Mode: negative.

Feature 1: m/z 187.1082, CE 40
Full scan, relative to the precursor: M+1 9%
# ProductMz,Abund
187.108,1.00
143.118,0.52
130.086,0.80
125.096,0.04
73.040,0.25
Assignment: Ion formula C8H15N2O3-; adduct and structure open. Class: Carboxylic acids and derivatives. Confidence 1.00. tR 2.1 min.
Peak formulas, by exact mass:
  m/z 73.040 C2H5N2O- (C6H10O2 lost)
  m/z 130.086 C6H12NO2- (C2H3NO lost)
  m/z 143.118 C7H15N2O- (CO2 lost)
  m/z 187.108 C8H15N2O3- precursor

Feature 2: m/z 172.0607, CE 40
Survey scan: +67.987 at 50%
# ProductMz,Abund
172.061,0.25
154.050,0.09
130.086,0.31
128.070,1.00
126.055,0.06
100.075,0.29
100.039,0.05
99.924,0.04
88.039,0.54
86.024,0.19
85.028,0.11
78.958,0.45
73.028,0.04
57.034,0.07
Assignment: Ion formula C7H10NO4-; adduct and structure open. Confidence 0.97. tR 2.2 min.
Peak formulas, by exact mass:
  m/z 57.034 C3H5O- (C4H5NO3 lost)
  m/z 73.028 C3H5O2- (C4H5NO2 lost)
  m/z 85.028 C4H5O2- (C3H5NO2 lost)
  m/z 86.024 C3H4NO2- (C4H6O2 lost)
  m/z 88.039 C3H6NO2- (C4H4O2 lost)
  m/z 100.039 C4H6NO2- (C3H4O2 lost)
  m/z 100.075 C5H10NO- (C2O3 lost)
  m/z 126.055 C6H8NO2- (CH2O2 lost)
  m/z 128.070 C6H10NO2- (CO2 lost)
  m/z 154.050 C7H8NO3- (H2O lost)
  m/z 172.061 C7H10NO4- precursor

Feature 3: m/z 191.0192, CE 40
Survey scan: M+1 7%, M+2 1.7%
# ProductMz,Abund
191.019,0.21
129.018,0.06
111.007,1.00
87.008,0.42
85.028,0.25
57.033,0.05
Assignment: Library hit: Citric acid; C6H8O7; [M-H]-; O=C(O)CC(O)(CC(=O)O)C(=O)O. Belongs to Organic acids and derivatives > Carboxylic acids and derivatives. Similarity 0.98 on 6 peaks. tR 2.1 min.
Peak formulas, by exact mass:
  m/z 57.033 C3H5O- (C3H2O6 lost)
  m/z 85.028 C4H5O2- (C2H2O5 lost)
  m/z 87.008 C3H3O3- (C3H4O4 lost)
  m/z 111.007 C5H3O3- (CH4O4 lost)
  m/z 129.018 C5H5O4- (CH2O3 lost)
  m/z 191.019 C6H7O7- precursor

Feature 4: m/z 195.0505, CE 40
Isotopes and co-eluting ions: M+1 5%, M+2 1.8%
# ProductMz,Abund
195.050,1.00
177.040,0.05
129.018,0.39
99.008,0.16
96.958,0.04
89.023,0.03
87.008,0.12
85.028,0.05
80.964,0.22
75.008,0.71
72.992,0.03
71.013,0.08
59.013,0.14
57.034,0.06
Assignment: Formula C6H12O7, ion [M-H]-. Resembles Gluconic acid (OC(C(=O)O)C(O)C(O)C(O)CO) but not peak for peak; possibly an isomer. (Organic oxygen compounds > Organooxygen compounds). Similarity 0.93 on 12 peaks. tR 2.1 min.
Peak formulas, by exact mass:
  m/z 57.034 C3H5O- (C3H6O6 lost)
  m/z 59.013 C2H3O2- (C4H8O5 lost)
  m/z 71.013 C3H3O2- (C3H8O5 lost)
  m/z 72.992 C2HO3- (C4H10O4 lost)
  m/z 75.008 C2H3O3- (C4H8O4 lost)
  m/z 85.028 C4H5O2- (C2H6O5 lost)
  m/z 87.008 C3H3O3- (C3H8O4 lost)
  m/z 89.023 C3H5O3- (C3H6O4 lost)
  m/z 99.008 C4H3O3- (C2H8O4 lost)
  m/z 129.018 C5H5O4- (CH6O3 lost)
  m/z 177.040 C6H9O6- (H2O lost)
  m/z 195.050 C6H11O7- precursor

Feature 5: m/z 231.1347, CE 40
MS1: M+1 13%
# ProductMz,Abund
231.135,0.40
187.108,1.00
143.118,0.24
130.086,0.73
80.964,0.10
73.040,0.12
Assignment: C10H19N2O4-; most likely C10H20N2O4 as [M-H]-. No structure assigned. Class: Carboxylic acids and derivatives. Confidence 0.99. tR 2.2 min.
Peak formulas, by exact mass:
  m/z 73.040 C2H5N2O- (C8H14O3 lost)
  m/z 130.086 C6H12NO2- (C4H7NO2 lost)
  m/z 143.118 C7H15N2O- (C3H4O3 lost)
  m/z 187.108 C8H15N2O3- (C2H4O lost)
  m/z 231.135 C10H19N2O4- precursor
Ranked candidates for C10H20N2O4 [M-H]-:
  Threonylleucine, CC(C)CC(NC(=O)C(N)C(C)O)C(=O)O: 0.30
  Thr-Ile, CCC(C)C(NC(=O)C(N)C(C)O)C(=O)O: 0.20
  none of these: 0.50

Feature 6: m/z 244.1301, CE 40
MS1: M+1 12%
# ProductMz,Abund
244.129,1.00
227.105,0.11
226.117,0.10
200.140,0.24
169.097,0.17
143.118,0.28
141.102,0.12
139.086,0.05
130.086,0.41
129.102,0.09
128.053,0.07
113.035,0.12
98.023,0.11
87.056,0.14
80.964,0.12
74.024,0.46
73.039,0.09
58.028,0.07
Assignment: Ion formula C10H18N3O4-; adduct and structure open. Class: Carboxylic acids and derivatives. May be an in-source fragment. Confidence 1.00. tR 2.1 min.
Peak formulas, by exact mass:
  m/z 58.028 C2H4NO- (C8H14N2O3 lost)
  m/z 73.039 C2H5N2O- (C8H13NO3 lost)
  m/z 74.024 C2H4NO2- (C8H14N2O2 lost)
  m/z 87.056 C3H7N2O- (C7H11NO3 lost)
  m/z 98.023 C4H4NO2- (C6H14N2O2 lost)
  m/z 113.035 C4H5N2O2- (C6H13NO2 lost)
  m/z 129.102 C6H13N2O- (C4H5NO3 lost)
  m/z 130.086 C6H12NO2- (C4H6N2O2 lost)
  m/z 139.086 C7H11N2O- (C3H7NO3 lost)
  m/z 141.102 C7H13N2O- (C3H5NO3 lost)
  m/z 143.118 C7H15N2O- (C3H3NO3 lost)
  m/z 169.097 C8H13N2O2- (C2H5NO2 lost)
  m/z 200.140 C9H18N3O2- (CO2 lost)
  m/z 226.117 C10H16N3O3- (H2O lost)
  m/z 244.129 C10H18N3O4- precursor

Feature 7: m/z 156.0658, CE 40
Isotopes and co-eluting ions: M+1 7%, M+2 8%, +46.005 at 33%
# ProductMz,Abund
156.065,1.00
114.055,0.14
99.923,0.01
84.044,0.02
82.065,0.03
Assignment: C7H11NO3, seen as [M-H]-; assigned to N-acetylproline, CC(=O)N1CCCC1C(=O)O. Class: Carboxylic acids and derivatives. Confidence 0.94. tR 2.1 min.
Peak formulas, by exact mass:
  m/z 82.065 C5H8N- (C2H2O3 lost)
  m/z 84.044 C4H6NO- (C3H4O2 lost)
  m/z 114.055 C5H8NO2- (C2H2O lost)
  m/z 156.065 C7H10NO3- precursor
Ranked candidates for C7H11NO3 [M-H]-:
  N-acetylproline, CC(=O)N1CCCC1C(=O)O: 0.94
  none of these: 0.06

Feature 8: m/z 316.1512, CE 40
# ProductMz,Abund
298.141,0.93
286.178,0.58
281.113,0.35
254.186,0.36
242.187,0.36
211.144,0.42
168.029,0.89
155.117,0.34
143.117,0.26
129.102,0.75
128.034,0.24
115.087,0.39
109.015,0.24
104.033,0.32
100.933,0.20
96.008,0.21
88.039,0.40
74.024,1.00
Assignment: C13H22N3O6-; most likely C13H23N3O6 as [M-H]-. No structure assigned. Confidence 0.97. tR 2.1 min.
Peak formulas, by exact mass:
  m/z 74.024 C2H4NO2-
  m/z 88.039 C3H6NO2-
  m/z 96.008 C4H2NO2-
  m/z 104.033 C3H6NO3-
  m/z 115.087 C5H11N2O-
  m/z 128.034 C5H6NO3- (C8H16N2O3 lost)
  m/z 129.102 C6H13N2O- (C7H9NO5 lost)
  m/z 143.117 C7H15N2O- (C6H7NO5 lost)
  m/z 155.117 C8H15N2O- (C5H7NO5 lost)
  m/z 168.029 C7H6NO4- (C6H16N2O2 lost)
  m/z 211.144 C11H19N2O2- (C2H3NO4 lost)
  m/z 281.113 C13H17N2O5- (H2O + NH3 lost)

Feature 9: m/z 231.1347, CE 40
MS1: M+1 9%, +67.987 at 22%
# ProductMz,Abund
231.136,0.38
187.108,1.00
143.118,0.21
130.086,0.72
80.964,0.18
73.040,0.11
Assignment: Ion formula C10H19N2O4-; adduct and structure open. Class: Carboxylic acids and derivatives. Confidence 1.00. tR 2.1 min.
Peak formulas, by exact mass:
  m/z 73.040 C2H5N2O- (C8H14O3 lost)
  m/z 130.086 C6H12NO2- (C4H7NO2 lost)
  m/z 143.118 C7H15N2O- (C3H4O3 lost)
  m/z 187.108 C8H15N2O3- (C2H4O lost)

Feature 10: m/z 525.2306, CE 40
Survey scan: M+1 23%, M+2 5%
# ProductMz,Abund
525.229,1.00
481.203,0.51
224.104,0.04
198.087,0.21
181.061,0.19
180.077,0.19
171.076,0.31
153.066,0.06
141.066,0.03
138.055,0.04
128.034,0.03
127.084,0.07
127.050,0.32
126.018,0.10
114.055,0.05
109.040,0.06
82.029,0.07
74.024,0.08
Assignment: C22H33N6O9-; most likely C22H34N6O9 as [M-H]-. No structure assigned. Class: Polypeptides. Confidence 0.92. tR 2.2 min.
Peak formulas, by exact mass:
  m/z 74.024 C2H4NO2-
  m/z 82.029 C4H4NO-
  m/z 109.040 C5H5N2O-
  m/z 114.055 C5H8NO2-
  m/z 126.018 C5H4NO3-
  m/z 127.050 C5H7N2O2-
  m/z 128.034 C5H6NO3-
  m/z 138.055 C7H8NO2-
  m/z 141.066 C6H9N2O2-
  m/z 153.066 C7H9N2O2-
  m/z 171.076 C7H11N2O3-
  m/z 180.077 C8H10N3O2-
  m/z 181.061 C8H9N2O3-
  m/z 198.087 C8H12N3O3-
  m/z 481.203 C20H29N6O8- (C2H4O lost)
  m/z 525.229 C22H33N6O9- precursor

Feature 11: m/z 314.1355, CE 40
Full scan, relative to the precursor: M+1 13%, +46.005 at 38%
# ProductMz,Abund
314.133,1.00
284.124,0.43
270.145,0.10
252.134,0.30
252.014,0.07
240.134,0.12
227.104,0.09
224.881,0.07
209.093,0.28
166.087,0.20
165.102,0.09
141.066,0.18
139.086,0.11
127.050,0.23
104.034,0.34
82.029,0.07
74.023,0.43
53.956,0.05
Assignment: C13H20N3O6-; most likely C13H21N3O6 as [M-H]-. No structure assigned. Class: Polypeptides. Confidence 0.97. tR 2.1 min.
Peak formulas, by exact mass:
  m/z 74.023 C2H4NO2-
  m/z 82.029 C4H4NO-
  m/z 104.034 C3H6NO3-
  m/z 127.050 C5H7N2O2- (C8H13NO4 lost)
  m/z 139.086 C7H11N2O- (C6H9NO5 lost)
  m/z 141.066 C6H9N2O2- (C7H11NO4 lost)
  m/z 165.102 C9H13N2O- (C4H7NO5 lost)
  m/z 166.087 C9H12NO2- (C4H8N2O4 lost)
  m/z 240.134 C11H18N3O3- (C2H2O3 lost)
  m/z 252.134 C12H18N3O3- (CH2O3 lost)
  m/z 270.145 C12H20N3O4- (CO2 lost)
  m/z 284.124 C12H18N3O5- (CH2O lost)
  m/z 314.133 C13H20N3O6- precursor
Ranked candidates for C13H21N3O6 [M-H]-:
  CC(C)C(NC(=O)C1CCC(=O)N1)C(=O)NC(CO)C(=O)O (in silico): 0.17
  none of these: 0.83

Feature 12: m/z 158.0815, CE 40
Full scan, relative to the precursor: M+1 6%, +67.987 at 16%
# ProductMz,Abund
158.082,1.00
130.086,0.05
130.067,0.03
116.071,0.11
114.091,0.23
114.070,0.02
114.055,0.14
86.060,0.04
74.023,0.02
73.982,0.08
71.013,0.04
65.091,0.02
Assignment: Ion formula C7H12NO3-; adduct and structure open. Confidence 1.00. tR 2.1 min.
Peak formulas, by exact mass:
  m/z 71.013 C3H3O2- (C4H9NO lost)
  m/z 74.023 C2H4NO2- (C5H8O lost)
  m/z 86.060 C4H8NO- (C3H4O2 lost)
  m/z 114.055 C5H8NO2- (C2H4O lost)
  m/z 114.091 C6H12NO- (CO2 lost)
  m/z 116.071 C5H10NO2- (C2H2O lost)
  m/z 130.086 C6H12NO2- (CO lost)
  m/z 158.082 C7H12NO3- precursor

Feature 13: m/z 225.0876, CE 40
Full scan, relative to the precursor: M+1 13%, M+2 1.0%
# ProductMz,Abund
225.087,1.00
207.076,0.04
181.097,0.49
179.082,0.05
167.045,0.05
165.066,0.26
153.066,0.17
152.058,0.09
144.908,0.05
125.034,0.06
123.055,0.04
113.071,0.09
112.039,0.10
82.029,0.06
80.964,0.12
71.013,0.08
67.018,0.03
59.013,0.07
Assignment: Ion formula C10H13N2O4-; adduct and structure open. Class: Carboxylic acids and derivatives. Confidence 0.94. tR 2.2 min.
Peak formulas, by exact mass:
  m/z 59.013 C2H3O2- (C8H10N2O2 lost)
  m/z 67.018 C4H3O- (C6H10N2O3 lost)
  m/z 71.013 C3H3O2- (C7H10N2O2 lost)
  m/z 82.029 C4H4NO- (C6H9NO3 lost)
  m/z 112.039 C5H6NO2- (C5H7NO2 lost)
  m/z 113.071 C5H9N2O- (C5H4O3 lost)
  m/z 123.055 C6H7N2O- (C4H6O3 lost)
  m/z 125.034 C5H5N2O2- (C5H8O2 lost)
  m/z 153.066 C7H9N2O2- (C3H4O2 lost)
  m/z 165.066 C8H9N2O2- (C2H4O2 lost)
  m/z 167.045 C7H7N2O3- (C3H6O lost)
  m/z 179.082 C9H11N2O2- (CH2O2 lost)
  m/z 181.097 C9H13N2O2- (CO2 lost)
  m/z 207.076 C10H11N2O3- (H2O lost)
  m/z 225.087 C10H13N2O4- precursor

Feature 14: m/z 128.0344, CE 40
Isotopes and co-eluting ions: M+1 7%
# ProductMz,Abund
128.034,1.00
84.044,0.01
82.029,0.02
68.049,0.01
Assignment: Ion formula C5H6NO3-; adduct and structure open. Confidence 1.00. tR 2.1 min.
Peak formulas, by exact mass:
  m/z 82.029 C4H4NO- (CH2O2 lost)
  m/z 84.044 C4H6NO- (CO2 lost)
  m/z 128.034 C5H6NO3- precursor

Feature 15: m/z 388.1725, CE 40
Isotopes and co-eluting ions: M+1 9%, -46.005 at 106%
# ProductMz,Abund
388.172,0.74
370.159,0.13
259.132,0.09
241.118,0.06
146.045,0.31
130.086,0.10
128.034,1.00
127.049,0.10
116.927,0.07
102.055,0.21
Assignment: Ion formula C16H26N3O8-; adduct and structure open. Confidence 1.00. tR 2.1 min.
Peak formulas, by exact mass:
  m/z 102.055 C4H8NO2-
  m/z 127.049 C5H7N2O2-
  m/z 128.034 C5H6NO3-
  m/z 130.086 C6H12NO2-
  m/z 146.045 C5H8NO4-
  m/z 241.118 C11H17N2O4- (C5H9NO4 lost)
  m/z 370.159 C16H24N3O7- (H2O lost)
  m/z 388.172 C16H26N3O8- precursor

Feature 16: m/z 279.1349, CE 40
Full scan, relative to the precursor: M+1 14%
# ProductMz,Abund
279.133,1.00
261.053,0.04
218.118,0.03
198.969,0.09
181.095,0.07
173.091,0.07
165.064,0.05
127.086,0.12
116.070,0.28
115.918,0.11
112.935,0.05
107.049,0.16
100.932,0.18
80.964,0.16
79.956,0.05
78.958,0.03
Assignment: Not annotated. tR 2.1 min.

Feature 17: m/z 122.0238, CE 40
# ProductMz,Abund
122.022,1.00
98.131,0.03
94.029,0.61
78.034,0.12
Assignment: C6H4NO2-; most likely C6H5NO2 as [M-H]-. No structure assigned. Confidence 0.99. tR 2.2 min.
Peak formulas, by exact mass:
  m/z 78.034 C5H4N- (CO2 lost)
  m/z 94.029 C5H4NO- (CO lost)
  m/z 122.022 C6H4NO2- precursor
Ranked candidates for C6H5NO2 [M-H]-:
  Isonicotinic acid, O=C(O)c1ccncc1: 0.24
  nicotinic acid, O=C(O)c1cccnc1: 0.10
  1,4-dihydrofuro[3,4-b]pyrrol-6-one, O=C1OCc2cc[nH]c21: 0.10
  2-hydroxy-4-iminocyclohexa-2,5-dien-1-one, N=C1C=CC(=O)C(O)=C1: 0.06
  1H-pyrrole-2,5-dicarbaldehyde, O=Cc1ccc(C=O)[nH]1: 0.05
  none of these: 0.45

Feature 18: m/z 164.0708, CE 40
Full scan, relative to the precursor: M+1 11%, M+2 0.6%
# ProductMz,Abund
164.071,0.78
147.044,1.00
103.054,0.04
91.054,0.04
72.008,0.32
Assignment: Ion formula C9H10NO2-; adduct and structure open. Class: Carboxylic acids and derivatives. Confidence 1.00. tR 2.2 min.
Peak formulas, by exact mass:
  m/z 72.008 C2H2NO2- (C7H8 lost)
  m/z 91.054 C7H7- (C2H3NO2 lost)
  m/z 103.054 C8H7- (CH3NO2 lost)
  m/z 147.044 C9H7O2- (NH3 lost)
  m/z 164.071 C9H10NO2- precursor

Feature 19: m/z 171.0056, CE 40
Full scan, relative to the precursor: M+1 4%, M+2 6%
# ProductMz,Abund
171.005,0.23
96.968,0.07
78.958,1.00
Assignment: C3H8O6P-; most likely C3H9O6P as [M-H]-. No structure assigned. Confidence 0.97. tR 2.2 min.
Peak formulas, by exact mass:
  m/z 78.958 O3P- (C3H8O3 lost)
  m/z 96.968 H2O4P- (C3H6O2 lost)
  m/z 171.005 C3H8O6P- precursor
Ranked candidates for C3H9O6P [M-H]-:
  Glycerol 3-phosphate, O=P(O)(O)OCC(O)CO: 0.14
  Glycerol 2-phosphate, O=P(O)(O)OC(CO)CO: 0.06
  1,1-dihydroxypropan-2-yl dihydrogen phosphate, CC(OP(=O)(O)O)C(O)O: 0.05
  none of these: 0.75

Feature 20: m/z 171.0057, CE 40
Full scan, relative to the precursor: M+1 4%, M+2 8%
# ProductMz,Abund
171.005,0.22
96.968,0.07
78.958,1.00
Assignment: C3H8O6P-; most likely C3H9O6P as [M-H]-. No structure assigned. Confidence 0.96. tR 2.1 min.
Peak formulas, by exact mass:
  m/z 78.958 O3P- (C3H8O3 lost)
  m/z 96.968 H2O4P- (C3H6O2 lost)
  m/z 171.005 C3H8O6P- precursor
Ranked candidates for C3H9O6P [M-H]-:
  Glycerol 3-phosphate, O=P(O)(O)OCC(O)CO: 0.27
  Glycerol 2-phosphate, O=P(O)(O)OC(CO)CO: 0.23
  none of these: 0.50

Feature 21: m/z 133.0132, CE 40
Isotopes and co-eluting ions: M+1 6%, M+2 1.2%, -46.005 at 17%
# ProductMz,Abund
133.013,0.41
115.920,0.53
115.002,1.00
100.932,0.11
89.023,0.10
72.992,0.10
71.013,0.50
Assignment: Ion formula C4H5O5-; adduct and structure open. Confidence 0.92. tR 2.2 min.
Peak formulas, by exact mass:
  m/z 71.013 C3H3O2- (CH2O3 lost)
  m/z 72.992 C2HO3- (C2H4O2 lost)
  m/z 89.023 C3H5O3- (CO2 lost)
  m/z 115.002 C4H3O4- (H2O lost)
  m/z 133.013 C4H5O5- precursor

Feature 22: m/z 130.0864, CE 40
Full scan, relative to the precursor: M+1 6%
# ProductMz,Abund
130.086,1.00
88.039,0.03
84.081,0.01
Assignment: Ion formula C6H12NO2-; adduct and structure open. Class: Carboxylic acids and derivatives. May be an in-source fragment. Confidence 1.00. tR 2.1 min.
Peak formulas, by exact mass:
  m/z 84.081 C5H10N- (CH2O2 lost)
  m/z 88.039 C3H6NO2- (C3H6 lost)
  m/z 130.086 C6H12NO2- precursor

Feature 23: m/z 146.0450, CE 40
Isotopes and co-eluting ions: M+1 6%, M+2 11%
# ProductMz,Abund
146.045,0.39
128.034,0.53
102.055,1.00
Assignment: C5H9NO4, seen as [M-H]-; assigned to glutamic acid, NC(CCC(=O)O)C(=O)O. Class: Carboxylic acids and derivatives. Confidence 0.96. tR 2.1 min.
Peak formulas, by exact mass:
  m/z 102.055 C4H8NO2- (CO2 lost)
  m/z 128.034 C5H6NO3- (H2O lost)
  m/z 146.045 C5H8NO4- precursor
Ranked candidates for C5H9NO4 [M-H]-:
  glutamic acid, NC(CCC(=O)O)C(=O)O: 0.96
  none of these: 0.04

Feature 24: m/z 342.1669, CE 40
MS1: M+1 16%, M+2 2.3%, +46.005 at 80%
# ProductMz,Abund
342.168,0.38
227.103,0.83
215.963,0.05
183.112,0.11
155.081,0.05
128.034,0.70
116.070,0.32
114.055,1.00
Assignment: Ion formula C15H24N3O6-; adduct and structure open. Class: Carboxylic acids and derivatives. Confidence 0.99. tR 2.1 min.
Peak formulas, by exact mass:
  m/z 114.055 C5H8NO2-
  m/z 116.070 C5H10NO2-
  m/z 128.034 C5H6NO3-
  m/z 155.081 C7H11N2O2- (C8H13NO4 lost)
  m/z 183.112 C9H15N2O2- (C6H9NO4 lost)
  m/z 227.103 C10H15N2O4- (C5H9NO2 lost)

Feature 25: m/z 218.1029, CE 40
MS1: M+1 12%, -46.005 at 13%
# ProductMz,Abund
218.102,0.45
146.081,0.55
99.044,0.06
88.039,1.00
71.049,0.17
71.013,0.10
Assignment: Neutral formula C9H17NO5 ([M-H]-); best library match pantothenic acid, SMILES CC(C)(CO)C(O)C(=O)NCCC(=O)O. Class: Organic oxygen compounds / Organooxygen compounds. tR 2.1 min.
Peak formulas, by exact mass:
  m/z 71.013 C3H3O2- (C6H13NO3 lost)
  m/z 71.049 C4H7O- (piece *C(C)(C)CO)
  m/z 88.039 C3H6NO2- (C6H10O3 lost)
  m/z 99.044 C5H7O2- (C4H9NO3 lost)
  m/z 146.081 C6H12NO3- (piece *NC(=O)C(O)C(C)(C)CO)
  m/z 218.102 C9H16NO5- precursor

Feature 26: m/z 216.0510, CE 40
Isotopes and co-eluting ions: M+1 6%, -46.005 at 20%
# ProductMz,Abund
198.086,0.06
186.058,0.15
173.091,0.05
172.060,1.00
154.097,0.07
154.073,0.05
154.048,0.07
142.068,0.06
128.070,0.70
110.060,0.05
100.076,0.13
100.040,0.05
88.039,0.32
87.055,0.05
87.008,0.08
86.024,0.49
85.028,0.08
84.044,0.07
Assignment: Ion formula C8H10NO6-; adduct and structure open. Class: Carboxylic acids and derivatives. Confidence 1.00. tR 2.1 min.
Peak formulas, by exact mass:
  m/z 84.044 C4H6NO- (C4H4O5 lost)
  m/z 85.028 C4H5O2- (C4H5NO4 lost)
  m/z 86.024 C3H4NO2- (C5H6O4 lost)
  m/z 87.008 C3H3O3- (C5H7NO3 lost)
  m/z 88.039 C3H6NO2- (C5H4O4 lost)
  m/z 100.040 C4H6NO2- (C4H4O4 lost)
  m/z 100.076 C5H10NO- (C3O5 lost)
  m/z 110.060 C6H8NO- (C2H2O5 lost)
  m/z 128.070 C6H10NO2- (C2O4 lost)
  m/z 172.060 C7H10NO4- (CO2 lost)

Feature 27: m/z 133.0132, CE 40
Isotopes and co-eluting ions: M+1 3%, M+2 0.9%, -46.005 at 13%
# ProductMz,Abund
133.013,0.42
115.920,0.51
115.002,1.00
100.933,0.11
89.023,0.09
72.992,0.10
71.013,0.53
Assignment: [M-H]-, C4H6O5, O=C(O)CC(O)C(=O)O, Malic acid [level 2]. Belongs to Organic acids and derivatives > Hydroxy acids and derivatives. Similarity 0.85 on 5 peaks. tR 2.1 min.
Peak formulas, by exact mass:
  m/z 71.013 C3H3O2- (CH2O3 lost)
  m/z 72.992 C2HO3- (C2H4O2 lost)
  m/z 89.023 C3H5O3- (CO2 lost)
  m/z 115.002 C4H3O4- (H2O lost)
  m/z 133.013 C4H5O5- precursor

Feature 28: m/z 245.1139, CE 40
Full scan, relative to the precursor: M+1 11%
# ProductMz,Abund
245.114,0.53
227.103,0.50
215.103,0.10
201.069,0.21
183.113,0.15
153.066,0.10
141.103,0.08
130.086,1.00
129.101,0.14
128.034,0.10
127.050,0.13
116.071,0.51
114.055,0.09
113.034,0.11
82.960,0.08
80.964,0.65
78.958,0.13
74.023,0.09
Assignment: C10H17N2O5-; most likely C10H18N2O5 as [M-H]-. No structure assigned. Class: Carboxylic acids and derivatives. Confidence 0.98. tR 2.1 min.
Peak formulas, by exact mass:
  m/z 74.023 C2H4NO2- (C8H13NO3 lost)
  m/z 113.034 C4H5N2O2- (C6H12O3 lost)
  m/z 114.055 C5H8NO2- (C5H9NO3 lost)
  m/z 116.071 C5H10NO2- (C5H7NO3 lost)
  m/z 127.050 C5H7N2O2- (C5H10O3 lost)
  m/z 128.034 C5H6NO3- (C5H11NO2 lost)
  m/z 129.101 C6H13N2O- (C4H4O4 lost)
  m/z 130.086 C6H12NO2- (C4H5NO3 lost)
  m/z 141.103 C7H13N2O- (C3H4O4 lost)
  m/z 153.066 C7H9N2O2- (C3H8O3 lost)
  m/z 183.113 C9H15N2O2- (CH2O3 lost)
  m/z 215.103 C9H15N2O4- (CH2O lost)
  m/z 227.103 C10H15N2O4- (H2O lost)
  m/z 245.114 C10H17N2O5- precursor
Ranked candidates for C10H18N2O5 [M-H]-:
  Asp-Ile, CCC(C)C(NC(=O)C(N)CC(=O)O)C(=O)O: 0.15
  none of these: 0.85

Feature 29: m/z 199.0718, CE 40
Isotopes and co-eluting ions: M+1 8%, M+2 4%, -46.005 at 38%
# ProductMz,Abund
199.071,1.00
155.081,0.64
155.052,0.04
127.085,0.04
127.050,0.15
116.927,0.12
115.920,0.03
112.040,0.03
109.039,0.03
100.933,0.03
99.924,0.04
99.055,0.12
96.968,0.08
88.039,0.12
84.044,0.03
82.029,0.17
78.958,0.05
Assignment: Ion formula C8H11N2O4-; adduct and structure open. Class: Carboxylic acids and derivatives. Confidence 1.00. tR 2.1 min.
Peak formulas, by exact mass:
  m/z 82.029 C4H4NO- (C4H7NO3 lost)
  m/z 84.044 C4H6NO- (C4H5NO3 lost)
  m/z 88.039 C3H6NO2- (C5H5NO2 lost)
  m/z 99.055 C4H7N2O- (C4H4O3 lost)
  m/z 109.039 C5H5N2O- (C3H6O3 lost)
  m/z 112.040 C5H6NO2- (C3H5NO2 lost)
  m/z 127.050 C5H7N2O2- (C3H4O2 lost)
  m/z 127.085 C6H11N2O- (C2O3 lost)
  m/z 155.081 C7H11N2O2- (CO2 lost)
  m/z 199.071 C8H11N2O4- precursor
